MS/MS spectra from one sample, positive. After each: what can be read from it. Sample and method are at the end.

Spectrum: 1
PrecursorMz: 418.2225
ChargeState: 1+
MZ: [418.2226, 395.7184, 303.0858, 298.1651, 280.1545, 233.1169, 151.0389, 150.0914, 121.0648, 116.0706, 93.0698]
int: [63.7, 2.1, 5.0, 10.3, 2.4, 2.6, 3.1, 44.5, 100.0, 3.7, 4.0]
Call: Ion formula C23H32NO6+; adduct and structure open. Confidence 0.97. It comes off at 129 s.
Fragment ions: m/z 121.0648 C8H9O+ | m/z 150.0914 C9H12NO+ | m/z 298.1651 C15H24NO5+ | m/z 303.0858 C16H15O6+ | m/z 418.2226 precursor

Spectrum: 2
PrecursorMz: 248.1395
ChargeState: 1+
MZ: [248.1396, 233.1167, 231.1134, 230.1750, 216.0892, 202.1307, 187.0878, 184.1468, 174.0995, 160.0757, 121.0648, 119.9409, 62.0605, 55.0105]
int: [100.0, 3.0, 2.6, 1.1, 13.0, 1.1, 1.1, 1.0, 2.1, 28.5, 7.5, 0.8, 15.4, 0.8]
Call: Ion formula C13H18N3O2+; adduct and structure open. Confidence 0.90. It comes off at 131 s.
Fragment ions: m/z 62.0605 C2H8NO+ | m/z 121.0648 C8H9O+ | m/z 160.0757 C10H10NO+ (loss of C3H8N2O) | m/z 216.0892 C12H12N2O2+• | m/z 231.1134 C13H15N2O2+ (loss of NH3) | m/z 233.1167 C12H15N3O2+• | m/z 248.1396 precursor

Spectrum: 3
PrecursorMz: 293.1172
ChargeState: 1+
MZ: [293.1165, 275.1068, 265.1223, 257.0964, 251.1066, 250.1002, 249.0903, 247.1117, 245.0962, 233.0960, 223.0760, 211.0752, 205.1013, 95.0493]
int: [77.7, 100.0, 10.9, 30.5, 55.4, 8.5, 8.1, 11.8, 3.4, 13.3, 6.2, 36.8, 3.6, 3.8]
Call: Ion formula C19H17O3+; adduct and structure open. Confidence 1.00. It comes off at 137 s.
Fragment ions: m/z 211.0752 C14H11O2+ (loss of C5H6O) | m/z 223.0760 C15H11O2+ (loss of C4H6O) | m/z 233.0960 C17H13O+ (loss of C2H4O2) | m/z 247.1117 C18H15O+ (loss of CH2O2) | m/z 249.0903 C17H13O2+ (loss of C2H4O) | m/z 251.1066 C17H15O2+ (loss of C2H2O) | m/z 257.0964 C19H13O+ (loss of 2 H2O) | m/z 265.1223 C18H17O2+ (loss of CO) | m/z 275.1068 C19H15O2+ (loss of H2O) | m/z 293.1165 precursor

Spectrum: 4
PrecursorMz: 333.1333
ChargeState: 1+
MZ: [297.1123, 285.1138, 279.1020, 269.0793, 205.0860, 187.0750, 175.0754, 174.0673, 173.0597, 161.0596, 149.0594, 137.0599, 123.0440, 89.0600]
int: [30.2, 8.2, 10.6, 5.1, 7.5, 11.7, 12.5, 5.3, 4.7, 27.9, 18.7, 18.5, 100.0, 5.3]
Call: Ion C18H21O6+, likely [M+H]+ of C18H20O6; structure open. Confidence 0.95. It comes off at 146 s.
Fragment ions: m/z 89.0600 C4H9O2+ | m/z 123.0440 C7H7O2+ | m/z 137.0599 C8H9O2+ | m/z 149.0594 C9H9O2+ | m/z 161.0596 C10H9O2+ | m/z 173.0597 C11H9O2+ | m/z 175.0754 C11H11O2+ | m/z 187.0750 C12H11O2+ | m/z 205.0860 C12H13O3+ | m/z 279.1020 C18H15O3+ (loss of 3 H2O) | m/z 297.1123 C18H17O4+ (loss of 2 H2O)

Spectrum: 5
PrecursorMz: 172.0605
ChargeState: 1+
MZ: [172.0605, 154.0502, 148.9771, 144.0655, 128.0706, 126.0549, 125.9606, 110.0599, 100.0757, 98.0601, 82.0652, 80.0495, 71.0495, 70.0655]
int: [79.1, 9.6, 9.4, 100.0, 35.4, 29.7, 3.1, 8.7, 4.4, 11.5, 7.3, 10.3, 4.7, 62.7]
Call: Ion formula C7H10NO4+; adduct and structure open. Confidence 0.98. It comes off at 147 s.
Fragment ions: m/z 70.0655 C4H8N+ | m/z 71.0495 C4H7O+ | m/z 80.0495 C5H6N+ (loss of C2H4O4) | m/z 82.0652 C5H8N+ (loss of C2H2O4) | m/z 98.0601 C5H8NO+ (loss of C2H2O3) | m/z 100.0757 C5H10NO+ (loss of C2O3) | m/z 110.0599 C6H8NO+ (loss of CH2O3) | m/z 126.0549 C6H8NO2+ (loss of CH2O2) | m/z 128.0706 C6H10NO2+ (loss of CO2) | m/z 144.0655 C6H10NO3+ (loss of CO) | m/z 154.0502 C7H8NO3+ (loss of H2O) | m/z 172.0605 precursor

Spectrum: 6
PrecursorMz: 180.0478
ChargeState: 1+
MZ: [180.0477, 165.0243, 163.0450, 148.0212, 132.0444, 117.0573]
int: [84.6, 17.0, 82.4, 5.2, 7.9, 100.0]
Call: Ion C9H10NOS+, likely [M+H]+ of C9H9NOS; structure open. Class: Indoles and derivatives. Confidence 0.99. It comes off at 147 s.
Fragment ions: m/z 117.0573 C8H7N+• | m/z 132.0444 C8H6NO+ (loss of CH4S) | m/z 148.0212 C8H6NS+ (loss of CH4O) | m/z 163.0450 C9H9NS+• | m/z 165.0243 C8H7NOS+• | m/z 180.0477 precursor
Candidates for C9H9NOS [M+H]+, with the chance of each: 3-methylsulfinyl-1H-indole, CS(=O)c1c[nH]c2ccccc12 20% | none of these 80%

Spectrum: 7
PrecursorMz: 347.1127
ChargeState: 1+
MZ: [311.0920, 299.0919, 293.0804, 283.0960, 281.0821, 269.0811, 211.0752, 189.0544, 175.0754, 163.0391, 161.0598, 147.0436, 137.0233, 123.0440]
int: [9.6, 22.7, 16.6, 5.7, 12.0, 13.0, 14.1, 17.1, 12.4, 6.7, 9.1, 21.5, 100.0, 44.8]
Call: Ion C18H19O7+, likely [M+H]+ of C18H18O7; structure open. Confidence 0.82. It comes off at 152 s.
Fragment ions: m/z 123.0440 C7H7O2+ | m/z 137.0233 C7H5O3+ | m/z 147.0436 C9H7O2+ | m/z 161.0598 C10H9O2+ | m/z 163.0391 C9H7O3+ | m/z 175.0754 C11H11O2+ | m/z 189.0544 C11H9O3+ | m/z 211.0752 C14H11O2+ | m/z 269.0811 C16H13O4+ (loss of C2H6O3) | m/z 283.0960 C17H15O4+ (loss of CH2O2 + H2O) | m/z 293.0804 C18H13O4+ (loss of 3 H2O) | m/z 299.0919 C17H15O5+ (loss of CH4O2) | m/z 311.0920 C18H15O5+ (loss of 2 H2O)
Candidates for C18H18O7 [M+H]+, with the chance of each: O=C(c1ccc(O)c(O)c1)C1COC(c2ccc(O)c(O)c2)C1CO (in silico) 6% | Oc1ccc(C2OCC3C(c4cc(O)c(O)c(O)c4)OCC23)cc1O 4% | none of these 90%

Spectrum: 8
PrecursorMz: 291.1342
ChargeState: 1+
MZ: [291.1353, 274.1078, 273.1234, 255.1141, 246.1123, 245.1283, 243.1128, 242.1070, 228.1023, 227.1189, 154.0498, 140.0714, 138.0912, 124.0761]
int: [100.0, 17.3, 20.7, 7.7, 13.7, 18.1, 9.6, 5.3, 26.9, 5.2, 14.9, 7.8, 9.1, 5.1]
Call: Ion C15H19N2O4+, likely [M+H]+ of C15H18N2O4; structure open. Confidence 0.80. It comes off at 156 s.
Fragment ions: m/z 124.0761 C7H10NO+ | m/z 138.0912 C8H12NO+ | m/z 140.0714 C7H10NO2+ | m/z 154.0498 C7H8NO3+ | m/z 228.1023 C14H14NO2+ (loss of CH5NO2) | m/z 243.1128 C14H15N2O2+ (loss of CH4O2) | m/z 245.1283 C14H17N2O2+ (loss of CH2O2) | m/z 246.1123 C14H16NO3+ (loss of CH3NO) | m/z 273.1234 C15H17N2O3+ (loss of H2O) | m/z 274.1078 C15H16NO4+ (loss of NH3) | m/z 291.1353 precursor

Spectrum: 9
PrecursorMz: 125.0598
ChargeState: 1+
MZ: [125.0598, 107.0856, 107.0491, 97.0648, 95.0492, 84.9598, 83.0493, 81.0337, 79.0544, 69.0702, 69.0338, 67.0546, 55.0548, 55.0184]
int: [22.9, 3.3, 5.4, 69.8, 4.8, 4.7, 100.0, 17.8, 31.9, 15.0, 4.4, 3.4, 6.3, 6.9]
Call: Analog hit: Benzyl alcohol | OCc1ccccc1 | [M+H]+ | delta +15.9949 | +O. Likely C7H8O2, observed as [M+H]+. Reads as an extra oxygen (hydroxylated or oxidized form). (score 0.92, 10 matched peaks). It comes off at 157 s.
Fragment ions: m/z 55.0548 C4H7+ (loss of C3H2O2) | m/z 67.0546 C5H7+ (loss of C2H2O2) | m/z 69.0338 C4H5O+ (loss of C3H4O) | m/z 69.0702 C5H9+ (loss of C2O2) | m/z 79.0544 C6H7+ (loss of CH2O2) | m/z 81.0337 C5H5O+ (loss of C2H4O) | m/z 83.0493 C5H7O+ (loss of C2H2O) | m/z 95.0492 C6H7O+ (loss of CH2O) | m/z 97.0648 C6H9O+ (loss of CO) | m/z 107.0491 C7H7O+ (loss of H2O) | m/z 125.0598 precursor

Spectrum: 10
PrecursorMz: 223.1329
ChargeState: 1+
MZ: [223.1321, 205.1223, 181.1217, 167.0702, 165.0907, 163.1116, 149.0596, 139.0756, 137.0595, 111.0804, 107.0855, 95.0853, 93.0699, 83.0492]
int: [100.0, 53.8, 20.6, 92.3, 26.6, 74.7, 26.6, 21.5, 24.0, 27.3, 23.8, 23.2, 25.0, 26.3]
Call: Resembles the [M+H-H2O]+ spectrum of 2-(6-hydroxy-6-methyloctyl)-2H-furan-5-one (CCC(C)(O)CCCCCC1C=CC(=O)O1, m/z 209.1536); the precursor differs by +O -H2. Ion formula C13H19O3+. The link is tentative. It comes off at 172 s.
Fragment ions: m/z 83.0492 C5H7O+ | m/z 93.0699 C7H9+ | m/z 95.0853 C7H11+ | m/z 107.0855 C8H11+ | m/z 111.0804 C7H11O+ | m/z 137.0595 C8H9O2+ (loss of C5H10O) | m/z 139.0756 C8H11O2+ (loss of C5H8O) | m/z 149.0596 C9H9O2+ (loss of C4H10O) | m/z 163.1116 C11H15O+ (loss of C2H4O2) | m/z 167.0702 C9H11O3+ (loss of C4H8) | m/z 205.1223 C13H17O2+ (loss of H2O) | m/z 223.1321 precursor

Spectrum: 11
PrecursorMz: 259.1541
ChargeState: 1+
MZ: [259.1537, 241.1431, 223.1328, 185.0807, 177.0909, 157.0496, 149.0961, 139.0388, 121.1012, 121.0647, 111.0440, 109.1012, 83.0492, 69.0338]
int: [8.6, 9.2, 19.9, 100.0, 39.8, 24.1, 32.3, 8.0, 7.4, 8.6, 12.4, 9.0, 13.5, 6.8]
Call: Ion C13H23O5+, likely [M+H]+ of C13H22O5; structure open. Confidence 0.85. It comes off at 175 s.
Fragment ions: m/z 69.0338 C4H5O+ | m/z 83.0492 C5H7O+ | m/z 109.1012 C8H13+ | m/z 111.0440 C6H7O2+ | m/z 121.0647 C8H9O+ | m/z 139.0388 C7H7O3+ | m/z 149.0961 C10H13O+ | m/z 157.0496 C7H9O4+ | m/z 177.0909 C11H13O2+ (loss of C2H10O3) | m/z 185.0807 C9H13O4+ (loss of C4H10O) | m/z 223.1328 C13H19O3+ (loss of 2 H2O) | m/z 241.1431 C13H21O4+ (loss of H2O) | m/z 259.1537 precursor

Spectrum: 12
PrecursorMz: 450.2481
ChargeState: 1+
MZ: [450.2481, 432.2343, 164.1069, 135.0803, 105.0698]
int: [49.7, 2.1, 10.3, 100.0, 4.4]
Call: C24H36NO7+ fits the precursor and fragments; [M+H]+ of C24H35NO7. Structure not assigned. It comes off at 177 s.
Fragment ions: m/z 105.0698 C8H9+ | m/z 135.0803 C9H11O+ | m/z 164.1069 C10H14NO+ | m/z 450.2481 precursor

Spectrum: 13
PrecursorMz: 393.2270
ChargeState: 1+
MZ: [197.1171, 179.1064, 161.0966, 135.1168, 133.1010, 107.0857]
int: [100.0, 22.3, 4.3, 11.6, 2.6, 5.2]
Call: Ion formula C22H33O6+; adduct and structure open. Confidence 1.00. It comes off at 178 s.
Fragment ions: m/z 107.0857 C8H11+ | m/z 135.1168 C10H15+ | m/z 161.0966 C11H13O+ | m/z 179.1064 C11H15O2+ | m/z 197.1171 C11H17O3+

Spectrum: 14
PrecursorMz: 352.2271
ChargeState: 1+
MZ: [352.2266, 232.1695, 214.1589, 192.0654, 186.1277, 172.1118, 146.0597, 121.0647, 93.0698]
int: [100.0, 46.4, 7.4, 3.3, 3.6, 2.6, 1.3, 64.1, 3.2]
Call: Ion formula C23H30NO2+; adduct and structure open. Confidence 0.98. It comes off at 182 s.
Fragment ions: m/z 93.0698 C7H9+ | m/z 121.0647 C8H9O+ | m/z 172.1118 C12H14N+ | m/z 186.1277 C13H16N+ | m/z 214.1589 C15H20N+ | m/z 232.1695 C15H22NO+ | m/z 352.2266 precursor

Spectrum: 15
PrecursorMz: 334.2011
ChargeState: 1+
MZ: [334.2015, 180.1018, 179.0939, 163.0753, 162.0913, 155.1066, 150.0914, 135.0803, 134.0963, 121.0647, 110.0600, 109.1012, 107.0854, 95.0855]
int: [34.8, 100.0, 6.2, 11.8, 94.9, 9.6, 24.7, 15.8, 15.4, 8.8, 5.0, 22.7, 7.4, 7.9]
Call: Ion formula C19H28NO4+; adduct and structure open. Confidence 0.99. It comes off at 197 s.
Fragment ions: m/z 95.0855 C7H11+ | m/z 107.0854 C8H11+ | m/z 109.1012 C8H13+ | m/z 110.0600 C6H8NO+ | m/z 121.0647 C8H9O+ | m/z 134.0963 C9H12N+ | m/z 135.0803 C9H11O+ | m/z 150.0914 C9H12NO+ | m/z 155.1066 C9H15O2+ | m/z 162.0913 C10H12NO+ | m/z 163.0753 C10H11O2+ | m/z 180.1018 C10H14NO2+ | m/z 334.2015 precursor

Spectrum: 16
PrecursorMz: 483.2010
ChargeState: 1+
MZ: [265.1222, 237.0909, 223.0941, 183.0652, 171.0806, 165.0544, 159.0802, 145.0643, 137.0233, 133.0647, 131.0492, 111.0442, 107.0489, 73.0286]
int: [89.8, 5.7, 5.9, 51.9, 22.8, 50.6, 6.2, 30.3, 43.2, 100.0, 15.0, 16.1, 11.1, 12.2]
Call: Precursor ion composition C27H31O8+; no structure assigned. It comes off at 203 s.
Fragment ions: m/z 73.0286 C3H5O2+ | m/z 107.0489 C7H7O+ | m/z 111.0442 C6H7O2+ | m/z 131.0492 C9H7O+ | m/z 133.0647 C9H9O+ | m/z 137.0233 C7H5O3+ | m/z 145.0643 C10H9O+ | m/z 159.0802 C11H11O+ | m/z 165.0544 C9H9O3+ | m/z 171.0806 C12H11O+ | m/z 183.0652 C9H11O4+ | m/z 237.0909 C16H13O2+ | m/z 265.1222 C18H17O2+

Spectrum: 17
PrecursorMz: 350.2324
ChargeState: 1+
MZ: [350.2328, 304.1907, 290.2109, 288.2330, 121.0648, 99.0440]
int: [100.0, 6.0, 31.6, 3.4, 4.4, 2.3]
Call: Ion formula C20H32NO4+; adduct and structure open. Confidence 0.99. It comes off at 204 s.
Fragment ions: m/z 99.0440 C5H7O2+ | m/z 121.0648 C8H9O+ | m/z 288.2330 C19H30NO+ (loss of CH2O3) | m/z 290.2109 C18H28NO2+ (loss of C2H4O2) | m/z 304.1907 C18H26NO3+ (loss of C2H6O) | m/z 350.2328 precursor

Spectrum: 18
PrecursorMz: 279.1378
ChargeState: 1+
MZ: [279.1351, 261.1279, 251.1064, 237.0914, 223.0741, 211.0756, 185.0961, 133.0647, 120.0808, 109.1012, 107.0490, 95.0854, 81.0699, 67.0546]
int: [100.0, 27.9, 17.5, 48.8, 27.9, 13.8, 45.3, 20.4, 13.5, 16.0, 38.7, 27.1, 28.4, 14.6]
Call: No annotation. It comes off at 205 s.

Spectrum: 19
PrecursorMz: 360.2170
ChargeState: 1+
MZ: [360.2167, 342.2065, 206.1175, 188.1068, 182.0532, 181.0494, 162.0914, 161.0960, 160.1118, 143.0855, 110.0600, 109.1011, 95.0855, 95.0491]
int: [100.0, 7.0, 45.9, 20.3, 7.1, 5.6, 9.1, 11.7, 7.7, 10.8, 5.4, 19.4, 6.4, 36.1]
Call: Ion formula C21H30NO4+; adduct and structure open. Confidence 0.99. It comes off at 208 s.
Fragment ions: m/z 95.0491 C6H7O+ | m/z 95.0855 C7H11+ | m/z 109.1011 C8H13+ | m/z 110.0600 C6H8NO+ | m/z 143.0855 C11H11+ | m/z 160.1118 C11H14N+ | m/z 161.0960 C11H13O+ | m/z 162.0914 C10H12NO+ | m/z 181.0494 C9H9O4+ | m/z 188.1068 C12H14NO+ | m/z 206.1175 C12H16NO2+ | m/z 342.2065 C21H28NO3+ (loss of H2O) | m/z 360.2167 precursor

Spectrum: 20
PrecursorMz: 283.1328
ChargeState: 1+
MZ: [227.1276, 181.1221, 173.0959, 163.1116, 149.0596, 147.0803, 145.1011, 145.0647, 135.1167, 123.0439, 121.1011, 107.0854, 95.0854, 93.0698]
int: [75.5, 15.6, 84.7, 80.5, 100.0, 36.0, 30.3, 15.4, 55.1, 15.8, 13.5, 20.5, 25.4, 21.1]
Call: Ion formula C18H19O3+; adduct and structure open. Another ion of the same compound would help confirm this. Confidence 0.96. It comes off at 219 s.
Fragment ions: m/z 93.0698 C7H9+ | m/z 95.0854 C7H11+ | m/z 107.0854 C8H11+ | m/z 123.0439 C7H7O2+ | m/z 135.1167 C10H15+ | m/z 145.0647 C10H9O+ | m/z 145.1011 C11H13+ | m/z 147.0803 C10H11O+ | m/z 149.0596 C9H9O2+ | m/z 163.1116 C11H15O+ | m/z 173.0959 C12H13O+

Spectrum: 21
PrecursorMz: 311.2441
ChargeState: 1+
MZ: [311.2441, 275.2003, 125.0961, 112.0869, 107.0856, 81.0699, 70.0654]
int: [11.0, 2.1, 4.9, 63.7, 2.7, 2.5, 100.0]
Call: Tentative composition C16H31N4O2+. Another ion of the same compound would help confirm this. Confidence 0.67. It comes off at 223 s.
Fragment ions: m/z 70.0654 C4H8N+ | m/z 112.0869 C5H10N3+ | m/z 125.0961 C8H13O+ | m/z 311.2441 precursor

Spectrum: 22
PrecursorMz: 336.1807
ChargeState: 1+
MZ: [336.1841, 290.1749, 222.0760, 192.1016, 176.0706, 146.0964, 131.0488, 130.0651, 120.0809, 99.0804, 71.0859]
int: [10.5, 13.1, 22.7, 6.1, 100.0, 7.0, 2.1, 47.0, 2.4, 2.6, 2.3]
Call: Ion C18H26NO5+, likely [M+H]+ of C18H25NO5; structure open. Class: Carboxylic acids and derivatives. Confidence 0.99. It comes off at 227 s.
Fragment ions: m/z 130.0651 C9H8N+ | m/z 146.0964 C10H12N+ | m/z 176.0706 C10H10NO2+ | m/z 192.1016 C11H14NO2+ | m/z 222.0760 C11H12NO4+ | m/z 290.1749 C17H24NO3+ (loss of CH2O2) | m/z 336.1841 precursor
Candidates for C18H25NO5 [M+H]+, with the chance of each: CCCCCC(=O)CC(NC(Cc1ccccc1)C(=O)O)C(=O)O (in silico) 17% | none of these 83%

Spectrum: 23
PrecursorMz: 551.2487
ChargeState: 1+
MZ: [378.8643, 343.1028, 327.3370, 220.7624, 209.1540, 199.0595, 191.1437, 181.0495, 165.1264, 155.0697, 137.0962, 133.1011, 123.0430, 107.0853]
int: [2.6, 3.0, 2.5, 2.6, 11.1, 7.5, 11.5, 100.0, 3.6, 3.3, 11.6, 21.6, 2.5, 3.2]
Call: Ion C28H39O11+, likely [M+H]+ of C28H38O11; structure open. Confidence 0.95. It comes off at 230 s.
Fragment ions: m/z 133.1011 C10H13+ | m/z 137.0962 C9H13O+ | m/z 181.0495 C9H9O4+ | m/z 191.1437 C13H19O+ | m/z 199.0595 C9H11O5+ | m/z 209.1540 C13H21O2+
Candidates for C28H38O11 [M+H]+, with the chance of each: COc1cc(C(=O)OCC2OC(OC(C)C=CC3C(C)=CC(=O)CC3(C)C)C(O)C(O)C2O)cc(OC)c1O (in silico) 22% | none of these 78%

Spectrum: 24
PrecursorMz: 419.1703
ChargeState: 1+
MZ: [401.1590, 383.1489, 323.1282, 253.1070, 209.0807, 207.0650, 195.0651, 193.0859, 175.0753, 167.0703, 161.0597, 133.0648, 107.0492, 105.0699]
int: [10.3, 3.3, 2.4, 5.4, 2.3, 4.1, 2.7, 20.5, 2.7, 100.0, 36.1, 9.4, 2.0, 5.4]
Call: Ion C22H27O8+, likely [M+H]+ of C22H26O8; structure open. Class: Furanoid lignans. Confidence 0.96. It comes off at 239 s.
Fragment ions: m/z 105.0699 C8H9+ | m/z 133.0648 C9H9O+ | m/z 161.0597 C10H9O2+ | m/z 167.0703 C9H11O3+ | m/z 193.0859 C11H13O3+ | m/z 207.0650 C11H11O4+ | m/z 253.1070 C13H17O5+ | m/z 401.1590 C22H25O7+ (loss of H2O)
Candidates for C22H26O8 [M+H]+, with the chance of each: 3,4-bis[(4-hydroxy-3,5-dimethoxyphenyl)methyl]oxolan-2-one, COc1cc(CC2COC(=O)C2Cc2cc(OC)c(O)c(OC)c2)cc(OC)c1O (in silico) 11% | none of these 89%

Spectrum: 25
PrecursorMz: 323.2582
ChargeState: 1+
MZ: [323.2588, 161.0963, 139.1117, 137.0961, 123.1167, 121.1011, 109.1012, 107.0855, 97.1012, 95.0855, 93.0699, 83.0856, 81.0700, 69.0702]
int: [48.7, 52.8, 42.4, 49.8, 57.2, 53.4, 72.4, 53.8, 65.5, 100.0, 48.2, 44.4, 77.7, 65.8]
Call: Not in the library, but it fragments like FA 20:4 offset by +18.0106 = +H2O. That gives C20H35O3+. Most simply water added: a hydrated form, or a less dehydrated ion of the same compound, position undetermined. The link is tentative. It comes off at 240 s.
Fragment ions: m/z 69.0702 C5H9+ | m/z 81.0700 C6H9+ | m/z 83.0856 C6H11+ | m/z 93.0699 C7H9+ | m/z 95.0855 C7H11+ | m/z 97.1012 C7H13+ | m/z 107.0855 C8H11+ | m/z 109.1012 C8H13+ | m/z 123.1167 C9H15+ | m/z 137.0961 C9H13O+ | m/z 139.1117 C9H15O+ | m/z 161.0963 C11H13O+ | m/z 323.2588 precursor

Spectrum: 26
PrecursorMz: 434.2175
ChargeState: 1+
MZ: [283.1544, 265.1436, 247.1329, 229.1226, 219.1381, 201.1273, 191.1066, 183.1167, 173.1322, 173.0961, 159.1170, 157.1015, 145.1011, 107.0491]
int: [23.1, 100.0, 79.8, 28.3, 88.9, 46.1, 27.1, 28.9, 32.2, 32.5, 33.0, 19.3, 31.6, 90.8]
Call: Ion C23H32NO7+, likely [M+NH4]+ of C23H28O7; structure open. Class: Prenol lipids. Confidence 0.98. It comes off at 242 s.
Fragment ions: m/z 107.0491 C7H7O+ | m/z 145.1011 C11H13+ | m/z 157.1015 C12H13+ | m/z 159.1170 C12H15+ | m/z 173.0961 C12H13O+ | m/z 173.1322 C13H17+ | m/z 183.1167 C14H15+ | m/z 191.1066 C12H15O2+ | m/z 201.1273 C14H17O+ | m/z 219.1381 C14H19O2+ | m/z 229.1226 C15H17O2+ | m/z 247.1329 C15H19O3+ | m/z 265.1436 C15H21O4+ | m/z 283.1544 C15H23O5+

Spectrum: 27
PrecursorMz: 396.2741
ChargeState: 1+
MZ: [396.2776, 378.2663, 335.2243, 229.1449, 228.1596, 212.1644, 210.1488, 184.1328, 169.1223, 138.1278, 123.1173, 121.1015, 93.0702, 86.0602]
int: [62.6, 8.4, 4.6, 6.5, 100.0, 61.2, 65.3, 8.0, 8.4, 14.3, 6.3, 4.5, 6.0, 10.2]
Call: Unassigned. It comes off at 243 s.

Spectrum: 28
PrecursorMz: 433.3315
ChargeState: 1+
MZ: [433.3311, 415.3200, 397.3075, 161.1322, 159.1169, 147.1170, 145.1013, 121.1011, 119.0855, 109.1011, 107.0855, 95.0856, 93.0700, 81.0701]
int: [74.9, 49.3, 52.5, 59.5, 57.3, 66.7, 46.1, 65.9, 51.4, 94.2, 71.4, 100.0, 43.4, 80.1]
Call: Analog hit: cholestan-6-oxo-3,5-diol (LMST01010126) | CC(C)CCCC(C)C1CCC2C3CC(=O)C4(O)CC(O)CCC4(C)C3CCC12C | [M+H-H2O]+ | delta +31.9898 | +O2. That gives C27H45O4+. The formula is firmer than the structure. It comes off at 245 s.
Fragment ions: m/z 81.0701 C6H9+ | m/z 93.0700 C7H9+ | m/z 95.0856 C7H11+ | m/z 107.0855 C8H11+ | m/z 109.1011 C8H13+ | m/z 119.0855 C9H11+ | m/z 145.1013 C11H13+ | m/z 147.1170 C11H15+ | m/z 159.1169 C12H15+ | m/z 161.1322 C12H17+ | m/z 415.3200 C27H43O3+ (loss of H2O) | m/z 433.3311 precursor

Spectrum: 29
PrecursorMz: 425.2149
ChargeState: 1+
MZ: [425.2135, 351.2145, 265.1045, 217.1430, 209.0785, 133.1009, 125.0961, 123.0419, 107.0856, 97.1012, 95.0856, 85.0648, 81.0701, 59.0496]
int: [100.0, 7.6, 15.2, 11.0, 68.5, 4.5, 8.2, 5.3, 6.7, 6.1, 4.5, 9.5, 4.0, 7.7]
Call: Ion C20H34NaO8+, likely [M+Na]+ of C20H34O8; structure open. Confidence 0.90. It comes off at 247 s.
Fragment ions: m/z 59.0496 C3H7O+ | m/z 81.0701 C6H9+ | m/z 85.0648 C5H9O+ | m/z 95.0856 C7H11+ | m/z 97.1012 C7H13+ | m/z 107.0856 C8H11+ | m/z 123.0419 C5H8NaO2+ | m/z 125.0961 C8H13O+ | m/z 133.1009 C10H13+ | m/z 209.0785 C9H14NaO4+ | m/z 217.1430 C11H21O4+ | m/z 265.1045 C12H18NaO5+ | m/z 351.2145 C18H32NaO5+ (loss of C2H2O3) | m/z 425.2135 precursor

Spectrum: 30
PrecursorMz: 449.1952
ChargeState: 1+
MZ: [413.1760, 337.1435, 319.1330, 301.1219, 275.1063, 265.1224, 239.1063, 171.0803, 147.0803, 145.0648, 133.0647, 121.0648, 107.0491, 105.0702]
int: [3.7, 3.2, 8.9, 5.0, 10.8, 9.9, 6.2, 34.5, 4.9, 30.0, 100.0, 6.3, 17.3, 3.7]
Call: Ion formula C27H29O6+; adduct and structure open. Confidence 0.98. It comes off at 252 s.
Fragment ions: m/z 107.0491 C7H7O+ | m/z 121.0648 C8H9O+ | m/z 133.0647 C9H9O+ | m/z 145.0648 C10H9O+ | m/z 147.0803 C10H11O+ | m/z 171.0803 C12H11O+ | m/z 239.1063 C16H15O2+ | m/z 265.1224 C18H17O2+ | m/z 275.1063 C19H15O2+ | m/z 301.1219 C21H17O2+ | m/z 319.1330 C21H19O3+

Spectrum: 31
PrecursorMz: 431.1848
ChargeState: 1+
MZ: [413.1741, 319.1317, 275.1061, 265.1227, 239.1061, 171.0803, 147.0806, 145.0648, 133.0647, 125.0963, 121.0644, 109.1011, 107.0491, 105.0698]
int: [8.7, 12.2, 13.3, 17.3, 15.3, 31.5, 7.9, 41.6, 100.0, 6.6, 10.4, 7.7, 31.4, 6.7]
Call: Ion formula C27H27O5+; adduct and structure open. Confidence 0.94. It comes off at 252 s.
Fragment ions: m/z 105.0698 C8H9+ | m/z 107.0491 C7H7O+ | m/z 109.1011 C8H13+ | m/z 121.0644 C8H9O+ | m/z 125.0963 C8H13O+ | m/z 133.0647 C9H9O+ | m/z 145.0648 C10H9O+ | m/z 147.0806 C10H11O+ | m/z 171.0803 C12H11O+ | m/z 239.1061 C16H15O2+ | m/z 265.1227 C18H17O2+ | m/z 275.1061 C19H15O2+ | m/z 319.1317 C21H19O3+ | m/z 413.1741 C27H25O4+ (loss of H2O)

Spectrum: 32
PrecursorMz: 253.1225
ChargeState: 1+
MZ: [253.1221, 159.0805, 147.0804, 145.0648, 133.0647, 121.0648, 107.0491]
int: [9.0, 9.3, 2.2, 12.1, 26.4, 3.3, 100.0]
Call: Ion formula C17H17O2+; adduct and structure open. Confidence 1.00. It comes off at 257 s.
Fragment ions: m/z 107.0491 C7H7O+ | m/z 133.0647 C9H9O+ | m/z 145.0648 C10H9O+ | m/z 159.0805 C11H11O+ (loss of C6H6O) | m/z 253.1221 precursor
Candidates for C17H16O2 [M+H]+, with the chance of each: 2,2'-spirobi[1,3-dihydroindene]-5,5'-diol, Oc1ccc2c(c1)CC1(C2)Cc2ccc(O)cc2C1 5% | 1,5-bis(4-hydroxyphenyl)-1,4-pentadiene, Oc1ccc(C=CCC=Cc2ccc(O)cc2)cc1 4% | Oc1ccc(CC2CC=Cc3cc(O)ccc32)cc1 3% | none of these 88%

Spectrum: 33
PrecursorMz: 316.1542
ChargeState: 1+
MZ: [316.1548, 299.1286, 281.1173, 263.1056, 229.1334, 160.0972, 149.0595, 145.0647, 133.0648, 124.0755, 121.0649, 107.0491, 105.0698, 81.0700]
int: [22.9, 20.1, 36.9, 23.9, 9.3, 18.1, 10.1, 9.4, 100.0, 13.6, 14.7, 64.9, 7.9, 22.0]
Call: C18H18O4, [M+NH4]+: Enterolactone or an isomer (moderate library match). O=C1OCC(Cc2cccc(O)c2)C1Cc1cccc(O)c1. Class: Lignans, neolignans and related compounds / Furanoid lignans. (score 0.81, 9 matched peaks). It comes off at 257 s.
Fragment ions: m/z 105.0698 C8H9+ | m/z 107.0491 C7H7O+ | m/z 121.0649 C8H9O+ | m/z 133.0648 C9H9O+ | m/z 145.0647 C10H9O+ | m/z 149.0595 C9H9O2+ | m/z 263.1056 C18H15O2+ (loss of 2 H2O + NH3) | m/z 281.1173 C18H17O3+ (loss of H2O + NH3) | m/z 299.1286 C18H19O4+ (loss of NH3) | m/z 316.1548 precursor

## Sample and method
Source given for the study: environmental samples
Acquired on: Q Exactive
Sample: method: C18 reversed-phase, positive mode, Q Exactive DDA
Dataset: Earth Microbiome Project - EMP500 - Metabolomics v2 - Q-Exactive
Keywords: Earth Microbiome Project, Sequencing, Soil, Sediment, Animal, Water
